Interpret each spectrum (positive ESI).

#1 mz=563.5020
(93.069, 4) (C7H9+),
(95.085, 35) (C7H11+),
(97.101, 18) (C7H13+),
(107.085, 4) (C8H11+),
(109.101, 25) (C8H13+),
(111.117, 9) (C8H15+),
(121.101, 14) (C9H13+),
(123.117, 13) (C9H15+),
(125.132, 3) (C9H17+),
(135.117, 17) (C10H15+),
(137.132, 8) (C10H17+),
(139.111, 2) (C9H15O+),
(149.132, 9) (C11H17+),
(151.148, 5) (C11H19+),
(163.148, 4) (C12H19+),
(225.221, 4) (C15H29O+),
(233.226, 6) (C17H29+),
(239.237, 7) (C16H31O+),
(247.242, 3) (C18H31+),
(251.237, 11) (C17H31O+),
(265.252, 5) (C18H33O+),
(563.503, 100) (precursor)
Interpretation: Ion formula C36H67O4+; adduct and structure open. Likely class: Glycerolipids. RT = 4251 s

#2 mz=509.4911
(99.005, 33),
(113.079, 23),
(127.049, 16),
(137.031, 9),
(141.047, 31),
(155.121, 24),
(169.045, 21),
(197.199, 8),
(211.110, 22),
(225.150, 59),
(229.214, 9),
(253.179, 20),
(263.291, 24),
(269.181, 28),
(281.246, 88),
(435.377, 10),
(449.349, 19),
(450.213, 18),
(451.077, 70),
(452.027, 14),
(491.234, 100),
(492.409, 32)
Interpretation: No annotation. RT = 4258 s

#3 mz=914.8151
(91.054, 18) (C7H7+),
(93.069, 37) (C7H9+),
(95.085, 100) (C7H11+),
(97.101, 33) (C7H13+),
(105.070, 15) (C8H9+),
(107.085, 32) (C8H11+),
(109.101, 65) (C8H13+),
(111.117, 15) (C8H15+),
(119.085, 14) (C9H11+),
(121.101, 57) (C9H13+),
(123.117, 30) (C9H15+),
(133.101, 17) (C10H13+),
(135.117, 49) (C10H15+),
(137.132, 18) (C10H17+),
(147.117, 12) (C11H15+),
(149.132, 25) (C11H17+),
(163.148, 15) (C12H19+),
(177.164, 13) (C13H21+),
(265.252, 19) (C18H33O+),
(339.289, 19) (C21H39O3+),
(591.535, 12) (C38H71O4+),
(615.534, 29) (C40H71O4+)
Interpretation: Lipid: TG 55:4 (C58H104O6, [M+NH4]+). Sum composition; the individual chains are not resolved. RT = 4264 s

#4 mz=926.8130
(91.054, 28) (C7H7+),
(95.085, 42) (C7H11+),
(105.070, 22) (C8H9+),
(109.101, 29) (C8H13+),
(117.070, 18) (C9H9+),
(119.085, 28) (C9H11+),
(121.101, 22) (C9H13+),
(123.117, 17) (C9H15+),
(131.085, 26) (C10H11+),
(133.101, 28) (C10H13+),
(145.101, 18) (C11H13+),
(201.164, 18) (C15H21+),
(203.179, 41) (C15H23+),
(269.226, 17) (C20H29+),
(313.251, 20) (C22H33O+),
(339.289, 29) (C21H39O3+),
(341.304, 43) (C21H41O3+),
(579.534, 81) (C37H71O4+),
(605.550, 100) (C39H73O4+),
(625.517, 78) (C41H69O4+),
(627.533, 23) (C41H71O4+),
(653.549, 49) (C43H73O4+)
Interpretation: [M+NH4]+ of TG 56:5, C59H104O6 (rule-based lipid annotation). RT = 4271 s

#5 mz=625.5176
(91.054, 74) (C7H7+),
(93.069, 62) (C7H9+),
(95.085, 100) (C7H11+),
(97.101, 22) (C7H13+),
(105.070, 62) (C8H9+),
(107.085, 39) (C8H11+),
(109.101, 50) (C8H13+),
(117.070, 33) (C9H9+),
(119.085, 61) (C9H11+),
(121.101, 48) (C9H13+),
(123.117, 23) (C9H15+),
(129.070, 16) (C10H9+),
(131.085, 44) (C10H11+),
(133.101, 41) (C10H13+),
(135.117, 34) (C10H15+),
(145.101, 30) (C11H13+),
(147.117, 16) (C11H15+),
(157.101, 13) (C12H13+),
(159.116, 13) (C12H15+),
(203.179, 14) (C15H23+),
(339.288, 33) (C21H39O3+),
(625.520, 12) (precursor)
Interpretation: Ion formula C41H69O4+; adduct and structure open. Likely class: Glycerolipids. RT = 4285 s

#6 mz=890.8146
(95.085, 15) (C7H11+),
(97.101, 8) (C7H13+),
(109.101, 12) (C8H13+),
(111.117, 5) (C8H15+),
(121.101, 6) (C9H13+),
(123.117, 6) (C9H15+),
(135.117, 8) (C10H15+),
(137.132, 3),
(149.132, 5) (C11H17+),
(151.148, 3),
(239.236, 5) (C16H31O+),
(247.242, 5) (C18H31+),
(265.252, 14) (C18H33O+),
(279.268, 6) (C19H35O+),
(339.289, 3),
(563.503, 7) (C36H67O4+),
(577.518, 44) (C37H69O4+),
(589.519, 7) (C38H69O4+),
(591.534, 100) (C38H71O4+),
(603.534, 27) (C39H71O4+),
(605.550, 9) (C39H73O4+),
(617.550, 39) (C40H73O4+)
Interpretation: Level 3: TG 53:2 | C56H104O6 | [M+NH4]+. Sum composition; the individual chains are not resolved. RT = 4288 s

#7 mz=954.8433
(93.069, 13) (C7H9+),
(95.085, 36) (C7H11+),
(97.101, 14) (C7H13+),
(107.085, 12) (C8H11+),
(109.101, 26) (C8H13+),
(121.101, 24) (C9H13+),
(123.117, 15) (C9H15+),
(131.085, 9) (C10H11+),
(133.101, 9) (C10H13+),
(135.117, 22) (C10H15+),
(149.132, 14) (C11H17+),
(265.252, 24) (C18H33O+),
(339.289, 12) (C21H39O3+),
(343.299, 12) (C24H39O+),
(577.518, 42) (C37H69O4+),
(603.534, 31) (C39H71O4+),
(605.550, 19) (C39H73O4+),
(627.534, 28) (C41H71O4+),
(631.565, 30) (C41H75O4+),
(653.546, 14),
(655.565, 100) (C43H75O4+),
(681.581, 28) (C45H77O4+)
Interpretation: [M+NH4]+ of TG 58:5, C61H108O6 (rule-based lipid annotation). RT = 4288 s

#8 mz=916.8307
(93.069, 2),
(95.085, 12) (C7H11+),
(97.101, 7) (C7H13+),
(109.101, 9) (C8H13+),
(111.117, 4),
(121.101, 8) (C9H13+),
(123.117, 5) (C9H15+),
(135.117, 9) (C10H15+),
(137.132, 2),
(149.132, 5) (C11H17+),
(163.148, 2),
(247.242, 5) (C18H31+),
(265.252, 17) (C18H33O+),
(279.268, 6) (C19H35O+),
(339.289, 4),
(353.305, 2),
(589.519, 10) (C38H69O4+),
(603.534, 50) (C39H71O4+),
(617.550, 100) (C40H73O4+),
(631.565, 9) (C41H75O4+)
Interpretation: Lipid: TG 55:3 (C58H106O6, [M+NH4]+). RT = 4292 s

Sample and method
Source: Homo sapiens
MS platform: LTQ Orbitrap Velos
Preparation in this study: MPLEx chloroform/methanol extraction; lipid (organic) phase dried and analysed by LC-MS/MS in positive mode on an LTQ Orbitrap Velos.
This injection: treatment: MERS-CoV delta35 mutant infection; method: lipidomics, positive mode; time: 3 hours; material: Calu-3 2B4 cells
Title: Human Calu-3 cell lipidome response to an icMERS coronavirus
